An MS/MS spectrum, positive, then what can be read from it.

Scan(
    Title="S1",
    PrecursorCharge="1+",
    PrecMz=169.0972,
    peaks=[(70.065, 49, "C4H8N+"), (81.070, 39, "C6H9+"), (86.060, 14, "C4H8NO+"), (88.953, 10), (89.060, 46), (95.086, 10, "C7H11+"), (98.060, 18, "C5H8NO+"), (107.086, 14), (109.065, 98, "C7H9O+"), (111.044, 25, "C6H7O2+"), (111.081, 21, "C7H11O+"), (123.081, 43), (125.096, 16), (126.055, 38, "C6H8NO2+"), (127.076, 11, "C7H11O2+"), (128.020, 24), (141.066, 19, "C6H9N2O2+"), (146.030, 15), (147.025, 10), (151.097, 21), (153.091, 11), (169.097, 100, "precursor")]
)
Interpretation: Composition C8H13N2O2+; not identified further. Confidence 0.99. Observed at 109 s.

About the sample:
Sample metadata: a blank or control run
